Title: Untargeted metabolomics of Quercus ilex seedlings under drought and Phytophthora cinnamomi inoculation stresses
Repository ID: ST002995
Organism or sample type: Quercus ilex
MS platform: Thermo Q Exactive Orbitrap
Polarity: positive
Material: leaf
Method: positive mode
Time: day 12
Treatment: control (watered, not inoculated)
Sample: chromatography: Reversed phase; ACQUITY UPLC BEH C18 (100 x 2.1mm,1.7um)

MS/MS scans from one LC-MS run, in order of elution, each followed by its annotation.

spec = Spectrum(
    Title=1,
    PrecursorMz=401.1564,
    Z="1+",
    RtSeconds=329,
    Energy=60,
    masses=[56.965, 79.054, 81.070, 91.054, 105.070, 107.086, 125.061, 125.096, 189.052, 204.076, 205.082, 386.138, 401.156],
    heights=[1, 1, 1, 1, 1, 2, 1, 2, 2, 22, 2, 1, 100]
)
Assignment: C20H26NaO7+; most likely C20H26O7 as [M+Na]+. No structure assigned. (p = 0.93).
Peaks:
m/z 79.054 C6H7+
m/z 81.070 C6H9+
m/z 91.054 C7H7+
m/z 107.086 C8H11+
m/z 125.096 C8H13O+
m/z 189.052 C9H10NaO3+
m/z 204.076 C10H13NaO3+•
m/z 401.156 C20H26NaO7+ (precursor)
Candidates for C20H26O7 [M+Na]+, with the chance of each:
4,7,9,9'-Tetrahydroxy-3,3'-dimethoxy-8-O-4'-neolignan, COc1cc(C(O)C(CO)Oc2ccc(CCCO)cc2OC)ccc1O (48%)
other (52%)

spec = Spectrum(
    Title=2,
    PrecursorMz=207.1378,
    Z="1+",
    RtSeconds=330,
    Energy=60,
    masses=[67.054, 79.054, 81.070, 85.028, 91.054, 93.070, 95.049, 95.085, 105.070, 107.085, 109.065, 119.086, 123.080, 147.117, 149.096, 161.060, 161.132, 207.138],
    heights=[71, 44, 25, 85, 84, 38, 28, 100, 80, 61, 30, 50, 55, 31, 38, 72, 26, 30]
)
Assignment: The ion is C13H19O2+. (p = 1.00).
Peaks:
m/z 67.054 C5H7+
m/z 79.054 C6H7+
m/z 81.070 C6H9+
m/z 85.028 C4H5O2+
m/z 91.054 C7H7+
m/z 93.070 C7H9+
m/z 95.049 C6H7O+
m/z 95.085 C7H11+
m/z 105.070 C8H9+
m/z 107.085 C8H11+
m/z 109.065 C7H9O+
m/z 119.086 C9H11+
m/z 123.080 C8H11O+
m/z 147.117 C11H15+
m/z 149.096 C10H13O+
m/z 161.132 C12H17+
m/z 207.138 C13H19O2+ (precursor)

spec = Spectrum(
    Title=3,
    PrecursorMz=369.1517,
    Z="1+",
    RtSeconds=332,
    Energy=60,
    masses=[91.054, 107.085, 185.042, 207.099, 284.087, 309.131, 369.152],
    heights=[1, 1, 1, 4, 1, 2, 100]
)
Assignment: C16H26NaO8+; most likely C16H26O8 as [M+Na]+. No structure assigned. (p = 0.93).
Peaks:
m/z 91.054 C7H7+
m/z 107.085 C8H11+
m/z 185.042 C6H10NaO5+
m/z 207.099 C10H16NaO3+
m/z 309.131 C14H22NaO6+
m/z 369.152 C16H26NaO8+ (precursor)

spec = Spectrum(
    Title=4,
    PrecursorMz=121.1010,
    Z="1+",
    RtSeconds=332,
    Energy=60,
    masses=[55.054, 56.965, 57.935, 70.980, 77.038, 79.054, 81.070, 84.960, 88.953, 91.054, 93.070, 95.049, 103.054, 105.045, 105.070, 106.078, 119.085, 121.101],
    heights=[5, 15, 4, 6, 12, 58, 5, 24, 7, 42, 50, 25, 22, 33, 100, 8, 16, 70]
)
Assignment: The ion is C9H13+. Class: Benzene and substituted derivatives. (p = 1.00).
Peaks:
m/z 55.054 C4H7+
m/z 77.038 C6H5+
m/z 79.054 C6H7+
m/z 81.070 C6H9+
m/z 91.054 C7H7+
m/z 93.070 C7H9+
m/z 105.070 C8H9+
m/z 121.101 C9H13+ (precursor)

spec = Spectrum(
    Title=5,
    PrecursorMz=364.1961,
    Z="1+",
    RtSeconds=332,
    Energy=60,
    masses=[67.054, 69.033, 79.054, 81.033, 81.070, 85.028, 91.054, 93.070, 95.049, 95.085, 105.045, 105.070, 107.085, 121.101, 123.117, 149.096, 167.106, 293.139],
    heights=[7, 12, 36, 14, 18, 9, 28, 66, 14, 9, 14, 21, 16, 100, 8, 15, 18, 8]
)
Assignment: C16H26O8, [M+NH4]+: [(2S,3R,4S,5S,6R)-3,4,5-trihydroxy-6-(hydroxymethyl)oxan-2-yl] (2E,6E)-8-hydroxy-2,6-dimethylocta-2,6-dienoate or an isomer (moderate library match). CC(=CCO)CCC=C(C)C(=O)OC1OC(CO)C(O)C(O)C1O. Belongs to Lipids and lipid-like molecules / Prenol lipids.
Peaks:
m/z 67.054 C5H7+
m/z 69.033 C4H5O+
m/z 79.054 C6H7+
m/z 81.033 C5H5O+
m/z 81.070 C6H9+
m/z 85.028 C4H5O2+
m/z 91.054 C7H7+
m/z 93.070 C7H9+
m/z 95.049 C6H7O+
m/z 95.085 C7H11+
m/z 105.070 C8H9+
m/z 107.085 C8H11+
m/z 121.101 C9H13+
m/z 123.117 C9H15+
m/z 149.096 C10H13O+
m/z 167.106 C10H15O2+

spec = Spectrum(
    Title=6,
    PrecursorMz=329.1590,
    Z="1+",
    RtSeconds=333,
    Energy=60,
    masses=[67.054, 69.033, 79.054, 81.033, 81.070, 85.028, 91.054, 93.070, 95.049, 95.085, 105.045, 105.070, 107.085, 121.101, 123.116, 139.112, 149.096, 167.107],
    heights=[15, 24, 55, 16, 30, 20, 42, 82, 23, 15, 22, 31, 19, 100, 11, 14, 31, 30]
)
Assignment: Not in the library, but it fragments like [(2S,3R,4S,5S,6R)-3,4,5-trihydroxy-6-(hydroxymethyl)oxan-2-yl] (2E,6E)-8-hydroxy-2,6-dimethylocta-2,6-dienoate (CC(=CCO)CCC=C(C)C(=O)OC1OC(CO)C(O)C(O)C1O) offset by -18.0106 = -H2O. That gives C16H25O7+. The link is tentative.
Peaks:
m/z 79.054 C6H7+
m/z 81.033 C5H5O+
m/z 81.070 C6H9+
m/z 85.028 C4H5O2+
m/z 91.054 C7H7+
m/z 93.070 C7H9+
m/z 95.049 C6H7O+
m/z 95.085 C7H11+
m/z 105.070 C8H9+
m/z 107.085 C8H11+
m/z 121.101 C9H13+
m/z 139.112 C9H15O+
m/z 149.096 C10H13O+
m/z 167.107 C10H15O2+

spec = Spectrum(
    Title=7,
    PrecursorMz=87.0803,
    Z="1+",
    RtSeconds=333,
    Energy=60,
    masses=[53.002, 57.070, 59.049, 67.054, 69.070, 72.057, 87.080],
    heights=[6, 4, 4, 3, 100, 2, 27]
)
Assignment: C5H11O+; most likely C5H10O as [M+H]+. No structure assigned. (p = 0.99).
Peaks:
m/z 57.070 C4H9+
m/z 59.049 C3H7O+
m/z 69.070 C5H9+
m/z 87.080 C5H11O+ (precursor)
Candidates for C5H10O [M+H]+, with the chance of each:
Cyclopentanol, OC1CCCC1 (25%)
2-Methyltetrahydrofuran, CC1CCCO1 (5%)
Isoprenol, C=C(C)CCO (4%)
Tetrahydropyran, C1CCOCC1 (3%)
other (63%)

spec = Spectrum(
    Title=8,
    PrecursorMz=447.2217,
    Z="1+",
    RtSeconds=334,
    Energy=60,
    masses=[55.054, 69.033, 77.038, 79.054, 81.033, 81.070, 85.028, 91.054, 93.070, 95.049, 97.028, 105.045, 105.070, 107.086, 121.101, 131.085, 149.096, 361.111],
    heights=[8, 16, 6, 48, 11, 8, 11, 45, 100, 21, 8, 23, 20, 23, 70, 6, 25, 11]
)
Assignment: C21H35O10+; most likely C21H34O10 as [M+H]+. No structure assigned. Class: Saccharolipids. (p = 0.82).
Peaks:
m/z 55.054 C4H7+
m/z 69.033 C4H5O+
m/z 77.038 C6H5+
m/z 79.054 C6H7+
m/z 81.033 C5H5O+
m/z 81.070 C6H9+
m/z 85.028 C4H5O2+
m/z 91.054 C7H7+
m/z 93.070 C7H9+
m/z 95.049 C6H7O+
m/z 97.028 C5H5O2+
m/z 105.070 C8H9+
m/z 107.086 C8H11+
m/z 121.101 C9H13+
m/z 131.085 C10H11+
m/z 149.096 C10H13O+

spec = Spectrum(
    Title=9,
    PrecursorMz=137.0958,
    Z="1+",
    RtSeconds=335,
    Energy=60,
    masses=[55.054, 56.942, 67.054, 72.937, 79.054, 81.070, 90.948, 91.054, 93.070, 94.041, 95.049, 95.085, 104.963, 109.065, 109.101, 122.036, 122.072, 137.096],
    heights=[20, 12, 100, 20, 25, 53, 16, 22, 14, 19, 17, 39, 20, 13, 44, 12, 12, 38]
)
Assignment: The ion is C9H13O+. (p = 1.00).
Peaks:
m/z 55.054 C4H7+
m/z 67.054 C5H7+
m/z 79.054 C6H7+
m/z 81.070 C6H9+
m/z 91.054 C7H7+
m/z 93.070 C7H9+
m/z 94.041 C6H6O+•
m/z 95.049 C6H7O+
m/z 95.085 C7H11+
m/z 109.065 C7H9O+
m/z 109.101 C8H13+
m/z 122.072 C8H10O+•
m/z 137.096 C9H13O+ (precursor)

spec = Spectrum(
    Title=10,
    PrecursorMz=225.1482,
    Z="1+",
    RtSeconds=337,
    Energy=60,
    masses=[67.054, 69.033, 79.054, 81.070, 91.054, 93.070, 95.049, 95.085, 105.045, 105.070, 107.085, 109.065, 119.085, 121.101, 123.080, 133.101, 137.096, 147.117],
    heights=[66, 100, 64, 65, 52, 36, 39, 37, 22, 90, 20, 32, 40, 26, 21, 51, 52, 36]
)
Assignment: C13H21O3+; most likely C13H20O3 as [M+H]+. No structure assigned. (p = 0.98).
Peaks:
m/z 67.054 C5H7+
m/z 69.033 C4H5O+
m/z 79.054 C6H7+
m/z 81.070 C6H9+
m/z 91.054 C7H7+
m/z 93.070 C7H9+
m/z 95.049 C6H7O+
m/z 95.085 C7H11+
m/z 105.070 C8H9+
m/z 107.085 C8H11+
m/z 109.065 C7H9O+
m/z 119.085 C9H11+
m/z 121.101 C9H13+
m/z 123.080 C8H11O+
m/z 133.101 C10H13+
m/z 137.096 C9H13O+
m/z 147.117 C11H15+

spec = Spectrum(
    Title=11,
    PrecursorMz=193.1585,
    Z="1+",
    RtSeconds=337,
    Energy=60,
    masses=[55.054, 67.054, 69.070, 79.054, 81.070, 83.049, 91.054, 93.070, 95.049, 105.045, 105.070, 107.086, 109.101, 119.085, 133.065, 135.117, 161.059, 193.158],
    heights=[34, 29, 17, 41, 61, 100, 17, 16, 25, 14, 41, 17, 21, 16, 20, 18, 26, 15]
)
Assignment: The ion is C13H21O+. (p = 1.00).
Peaks:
m/z 55.054 C4H7+
m/z 67.054 C5H7+
m/z 69.070 C5H9+
m/z 79.054 C6H7+
m/z 81.070 C6H9+
m/z 83.049 C5H7O+
m/z 91.054 C7H7+
m/z 93.070 C7H9+
m/z 95.049 C6H7O+
m/z 105.070 C8H9+
m/z 107.086 C8H11+
m/z 109.101 C8H13+
m/z 119.085 C9H11+
m/z 135.117 C10H15+
m/z 193.158 C13H21O+ (precursor)
Candidates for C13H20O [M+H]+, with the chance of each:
pseudoionone, CC(=O)C=CC=C(C)CCC=C(C)C (17%)
Ionone, CC(=O)C=CC1C(C)=CCCC1(C)C (9%)
8-methyl-5-propan-2-ylnona-3,6,8-trien-2-one, C=C(C)C=CC(C=CC(C)=O)C(C)C (3%)
other (71%)

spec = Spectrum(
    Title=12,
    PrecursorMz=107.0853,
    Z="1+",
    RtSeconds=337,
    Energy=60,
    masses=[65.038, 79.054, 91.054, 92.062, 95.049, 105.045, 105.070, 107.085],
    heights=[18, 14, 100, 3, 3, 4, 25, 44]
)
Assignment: The ion is C8H11+. (p = 1.00).
Peaks:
m/z 65.038 C5H5+
m/z 79.054 C6H7+
m/z 91.054 C7H7+
m/z 107.085 C8H11+ (precursor)

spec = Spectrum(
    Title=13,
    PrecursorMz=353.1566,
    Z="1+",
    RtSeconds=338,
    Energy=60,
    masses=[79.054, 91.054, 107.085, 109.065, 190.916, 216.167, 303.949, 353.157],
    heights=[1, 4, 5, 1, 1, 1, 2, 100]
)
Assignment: C16H26NaO7+; most likely C16H26O7 as [M+Na]+. No structure assigned. This ion alone may not settle the call. (p = 0.91).
Peaks:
m/z 79.054 C6H7+
m/z 91.054 C7H7+
m/z 107.085 C8H11+
m/z 109.065 C7H9O+
m/z 353.157 C16H26NaO7+ (precursor)

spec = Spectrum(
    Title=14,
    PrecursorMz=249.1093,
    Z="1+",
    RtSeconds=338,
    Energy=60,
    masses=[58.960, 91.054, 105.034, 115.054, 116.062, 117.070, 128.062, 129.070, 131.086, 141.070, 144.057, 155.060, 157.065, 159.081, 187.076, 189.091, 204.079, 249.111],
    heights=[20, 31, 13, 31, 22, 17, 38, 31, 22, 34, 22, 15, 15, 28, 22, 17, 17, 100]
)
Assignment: C12H18NaO4+; most likely C12H18O4 as [M+Na]+. No structure assigned. Class: Phenols. This ion alone may not settle the call. (p = 0.93).
Peaks:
m/z 91.054 C7H7+
m/z 105.034 C7H5O+
m/z 115.054 C9H7+
m/z 116.062 C9H8+•
m/z 117.070 C9H9+
m/z 128.062 C10H8+•
m/z 129.070 C10H9+
m/z 131.086 C10H11+
m/z 141.070 C11H9+
m/z 144.057 C10H8O+•
m/z 157.065 C11H9O+
m/z 159.081 C11H11O+
m/z 189.091 C12H13O2+
m/z 249.111 C12H18NaO4+ (precursor)

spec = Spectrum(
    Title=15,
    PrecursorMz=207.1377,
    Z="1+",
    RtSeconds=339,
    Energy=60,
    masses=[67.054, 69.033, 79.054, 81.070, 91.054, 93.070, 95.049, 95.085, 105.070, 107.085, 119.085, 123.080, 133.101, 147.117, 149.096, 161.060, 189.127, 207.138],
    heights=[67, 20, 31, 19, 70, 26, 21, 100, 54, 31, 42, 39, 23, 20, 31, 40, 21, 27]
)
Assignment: The ion is C13H19O2+. (p = 1.00).
Peaks:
m/z 67.054 C5H7+
m/z 69.033 C4H5O+
m/z 79.054 C6H7+
m/z 81.070 C6H9+
m/z 91.054 C7H7+
m/z 93.070 C7H9+
m/z 95.049 C6H7O+
m/z 95.085 C7H11+
m/z 105.070 C8H9+
m/z 107.085 C8H11+
m/z 119.085 C9H11+
m/z 123.080 C8H11O+
m/z 133.101 C10H13+
m/z 147.117 C11H15+
m/z 149.096 C10H13O+
m/z 189.127 C13H17O+
m/z 207.138 C13H19O2+ (precursor)

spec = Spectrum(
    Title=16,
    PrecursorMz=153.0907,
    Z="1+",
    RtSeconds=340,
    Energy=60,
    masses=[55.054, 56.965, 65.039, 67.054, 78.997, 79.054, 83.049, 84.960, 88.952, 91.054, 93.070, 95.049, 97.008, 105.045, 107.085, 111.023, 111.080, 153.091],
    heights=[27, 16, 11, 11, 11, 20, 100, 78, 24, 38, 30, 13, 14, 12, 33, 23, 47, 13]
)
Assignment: The ion is C9H13O2+. (p = 0.98).
Peaks:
m/z 55.054 C4H7+
m/z 65.039 C5H5+
m/z 67.054 C5H7+
m/z 79.054 C6H7+
m/z 83.049 C5H7O+
m/z 91.054 C7H7+
m/z 93.070 C7H9+
m/z 95.049 C6H7O+
m/z 107.085 C8H11+
m/z 111.080 C7H11O+
m/z 153.091 C9H13O2+ (precursor)

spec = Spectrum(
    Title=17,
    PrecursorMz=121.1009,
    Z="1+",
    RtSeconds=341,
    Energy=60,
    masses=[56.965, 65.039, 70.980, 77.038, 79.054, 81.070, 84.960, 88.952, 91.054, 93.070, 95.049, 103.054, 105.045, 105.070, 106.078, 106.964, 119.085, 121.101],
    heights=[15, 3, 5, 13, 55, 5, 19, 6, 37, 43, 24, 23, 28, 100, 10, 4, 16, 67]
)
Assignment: The ion is C9H13+. Class: Benzene and substituted derivatives. (p = 1.00).
Peaks:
m/z 77.038 C6H5+
m/z 79.054 C6H7+
m/z 81.070 C6H9+
m/z 91.054 C7H7+
m/z 93.070 C7H9+
m/z 105.070 C8H9+
m/z 121.101 C9H13+ (precursor)

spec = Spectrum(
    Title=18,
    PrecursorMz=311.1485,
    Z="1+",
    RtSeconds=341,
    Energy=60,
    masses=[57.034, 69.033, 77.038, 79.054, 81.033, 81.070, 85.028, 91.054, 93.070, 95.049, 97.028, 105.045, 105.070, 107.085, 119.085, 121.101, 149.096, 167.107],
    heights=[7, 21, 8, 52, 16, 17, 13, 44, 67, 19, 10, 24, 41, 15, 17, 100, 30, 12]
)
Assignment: The ion is C16H23O6+. (p = 0.99).
Peaks:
m/z 57.034 C3H5O+
m/z 69.033 C4H5O+
m/z 77.038 C6H5+
m/z 79.054 C6H7+
m/z 81.033 C5H5O+
m/z 81.070 C6H9+
m/z 85.028 C4H5O2+
m/z 91.054 C7H7+
m/z 93.070 C7H9+
m/z 95.049 C6H7O+
m/z 97.028 C5H5O2+
m/z 105.070 C8H9+
m/z 107.085 C8H11+
m/z 119.085 C9H11+
m/z 121.101 C9H13+
m/z 149.096 C10H13O+
m/z 167.107 C10H15O2+

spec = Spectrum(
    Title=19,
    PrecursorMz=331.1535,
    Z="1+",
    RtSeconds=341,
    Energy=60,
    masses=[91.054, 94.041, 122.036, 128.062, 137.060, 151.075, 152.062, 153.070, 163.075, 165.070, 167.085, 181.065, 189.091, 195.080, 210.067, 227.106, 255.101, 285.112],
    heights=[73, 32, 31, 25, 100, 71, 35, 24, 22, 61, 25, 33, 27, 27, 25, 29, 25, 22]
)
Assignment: C19H23O5+; most likely C19H22O5 as [M+H]+. No structure assigned. (p = 0.94).
Peaks:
m/z 91.054 C7H7+
m/z 94.041 C6H6O+•
m/z 122.036 C7H6O2+•
m/z 128.062 C10H8+•
m/z 137.060 C8H9O2+
m/z 151.075 C9H11O2+
m/z 152.062 C12H8+•
m/z 153.070 C12H9+
m/z 163.075 C10H11O2+
m/z 165.070 C13H9+
m/z 167.085 C13H11+
m/z 181.065 C13H9O+
m/z 189.091 C12H13O2+
m/z 195.080 C14H11O+
m/z 210.067 C14H10O2+•
m/z 227.106 C15H15O2+
m/z 255.101 C16H15O3+
m/z 285.112 C17H17O4+

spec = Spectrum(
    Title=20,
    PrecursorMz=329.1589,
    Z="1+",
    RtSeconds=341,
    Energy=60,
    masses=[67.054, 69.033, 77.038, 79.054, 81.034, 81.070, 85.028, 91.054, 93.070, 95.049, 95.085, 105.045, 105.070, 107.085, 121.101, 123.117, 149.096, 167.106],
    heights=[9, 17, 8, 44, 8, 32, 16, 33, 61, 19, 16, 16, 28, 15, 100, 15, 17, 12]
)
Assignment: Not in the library, but it fragments like [(2S,3R,4S,5S,6R)-3,4,5-trihydroxy-6-(hydroxymethyl)oxan-2-yl] (2E,6E)-8-hydroxy-2,6-dimethylocta-2,6-dienoate (CC(=CCO)CCC=C(C)C(=O)OC1OC(CO)C(O)C(O)C1O) offset by -18.0106 = -H2O. That gives C16H25O7+. The scaffold is a hypothesis.
Peaks:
m/z 77.038 C6H5+
m/z 79.054 C6H7+
m/z 81.034 C5H5O+
m/z 81.070 C6H9+
m/z 85.028 C4H5O2+
m/z 91.054 C7H7+
m/z 93.070 C7H9+
m/z 95.049 C6H7O+
m/z 95.085 C7H11+
m/z 105.070 C8H9+
m/z 107.085 C8H11+
m/z 121.101 C9H13+
m/z 149.096 C10H13O+
m/z 167.106 C10H15O2+
